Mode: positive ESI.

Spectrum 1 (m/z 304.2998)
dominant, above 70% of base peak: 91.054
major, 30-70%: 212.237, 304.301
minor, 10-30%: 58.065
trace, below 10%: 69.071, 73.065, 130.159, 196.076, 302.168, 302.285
[M]+ of C21H38N: Benzododecinium, CCCCCCCCCCCC[N+](C)(C)Cc1ccccc1, or an isomer much like it. Class: Benzene and substituted derivatives. Retention time: 13.8 min.
Possible structures for C21H38N [M]+ (probability): 0.48 Benzododecinium, CCCCCCCCCCCC[N+](C)(C)Cc1ccccc1; 0.52 something else
Peak assignments: 58.065 C3H8N+; 91.054 C7H7+; 212.237 C14H30N+ (loss of C7H8); 304.301 precursor

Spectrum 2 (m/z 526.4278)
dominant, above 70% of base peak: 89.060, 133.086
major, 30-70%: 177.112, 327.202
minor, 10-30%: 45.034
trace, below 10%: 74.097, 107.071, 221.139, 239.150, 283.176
Ion C27H60NO8+, likely [M+NH4]+ of C27H56O8; structure open. Retention time: 13.7 min.
Possible structures for C27H56O8 [M+NH4]+ (probability): 0.19 CCCCCCCCCCCCCOCCOCCOCCOCCOCCOCCOCCO; 0.10 CCCCCCCCCCCC(C)OCCOCCOCCOCCOCCOCCOCCO (in silico); 0.71 something else
Peak assignments: 45.034 C2H5O+; 107.071 C4H11O3+; 239.150 C10H23O6+; 283.176 C12H27O7+; 327.202 C14H31O8+ (loss of C13H29N)

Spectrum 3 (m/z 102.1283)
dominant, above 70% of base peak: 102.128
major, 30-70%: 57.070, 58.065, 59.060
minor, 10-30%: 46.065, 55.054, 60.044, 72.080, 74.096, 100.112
Ion C6H16N+, likely [M+H]+ of C6H15N; structure open. Retention time: 14.0 min.
Possible structures for C6H15N [M+H]+ (probability): 0.39 N,N-dimethylbutylamine, CCCCN(C)C; 0.24 Triethylamine, CCN(CC)CC; 0.37 something else
Peak assignments: 46.065 C2H8N+ (loss of C4H8); 55.054 C4H7+ (loss of C2H9N); 57.070 C4H9+ (loss of C2H7N); 58.065 C3H8N+ (loss of C3H8); 72.080 C4H10N+ (loss of C2H6); 74.096 C4H12N+ (loss of C2H4); 102.128 precursor

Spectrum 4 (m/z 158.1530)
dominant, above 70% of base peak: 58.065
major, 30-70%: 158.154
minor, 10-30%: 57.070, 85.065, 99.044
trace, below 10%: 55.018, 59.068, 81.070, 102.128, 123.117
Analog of 1,2,2,6,6-Pentamethylpiperidin-4-ol (CN1C(C)(C)CC(O)CC1(C)C); mass difference -14.0157, -CH2. That gives C9H19NO ([M+H]+). Likely change: one CH2 fewer (demethylated form or lower homolog). The scaffold is a hypothesis. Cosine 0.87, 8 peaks. Retention time: 15.6 min.
Peak assignments: 57.070 C4H9+ (loss of C5H11NO); 58.065 C3H8N+ (loss of C6H12O); 81.070 C6H9+ (loss of C3H11NO); 85.065 C5H9O+ (loss of C4H11N); 123.117 C9H15+ (loss of H2O + NH3); 158.154 precursor

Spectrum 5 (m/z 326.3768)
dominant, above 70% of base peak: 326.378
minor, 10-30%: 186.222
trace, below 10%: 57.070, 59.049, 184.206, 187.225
Composition C22H48N+; not identified further. Retention time: 14.9 min.
Peak assignments: 57.070 C4H9+; 184.206 C12H26N+ (loss of C10H22); 186.222 C12H28N+ (loss of C10H20); 326.378 precursor

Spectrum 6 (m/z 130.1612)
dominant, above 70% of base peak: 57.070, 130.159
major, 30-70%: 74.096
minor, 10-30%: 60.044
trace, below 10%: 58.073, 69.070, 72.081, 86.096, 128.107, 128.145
Composition C8H20N+; not identified further. Retention time: 15.1 min.
Peak assignments: 57.070 C4H9+ (loss of C4H11N); 69.070 C5H9+ (loss of C3H11N); 72.081 C4H10N+ (loss of C4H10); 74.096 C4H12N+ (loss of C4H8); 130.159 precursor

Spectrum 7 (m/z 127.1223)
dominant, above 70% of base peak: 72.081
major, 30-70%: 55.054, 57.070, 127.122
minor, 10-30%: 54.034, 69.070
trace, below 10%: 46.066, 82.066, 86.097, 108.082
Ion C7H15N2+, likely [M+H]+ of C7H14N2; structure open. Retention time: 13.1 min.
Possible structures for C7H14N2 [M+H]+ (probability): 0.06 N'-butyl-N-ethylmethanediimine, CCCCN=C=NCC; 0.06 CCN=C=NCC(C)C (in silico); 0.03 N-butan-2-ylidene-N'-ethylmethanimidamide, CCN=CN=C(C)CC; 0.03 N'-tert-butyl-N-ethylmethanediimine, CCN=C=NC(C)(C)C; 0.82 something else
Peak assignments: 46.066 C2H8N+ (loss of C5H7N); 54.034 C3H4N+ (loss of C4H11N); 55.054 C4H7+ (loss of C3H8N2); 57.070 C4H9+ (loss of C3H6N2); 69.070 C5H9+ (loss of C2H6N2); 72.081 C4H10N+ (loss of C3H5N); 82.066 C5H8N+ (loss of C2H7N); 86.097 C5H12N+ (loss of C2H3N); 127.122 precursor

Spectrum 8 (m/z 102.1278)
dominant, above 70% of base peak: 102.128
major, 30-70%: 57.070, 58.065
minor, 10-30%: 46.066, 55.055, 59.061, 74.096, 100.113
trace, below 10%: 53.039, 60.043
Ion C6H16N+, likely [M+H]+ of C6H15N; structure open. Retention time: 13.5 min.
Possible structures for C6H15N [M+H]+ (probability): 0.39 N,N-dimethylbutylamine, CCCCN(C)C; 0.24 Triethylamine, CCN(CC)CC; 0.37 something else
Peak assignments: 46.066 C2H8N+ (loss of C4H8); 55.055 C4H7+ (loss of C2H9N); 57.070 C4H9+ (loss of C2H7N); 58.065 C3H8N+ (loss of C3H8); 74.096 C4H12N+ (loss of C2H4); 102.128 precursor

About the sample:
Sample origin: Taonia atomaria
Instrument: LCMS-qTOF
Preparation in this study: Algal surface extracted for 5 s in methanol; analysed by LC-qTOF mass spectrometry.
This injection: material: algal surface extract; extract: methanol, 5 s surface dip
Data set: Taonia atomaria EMPREINTES project
Keywords: Seaweed Surface Metabolomics
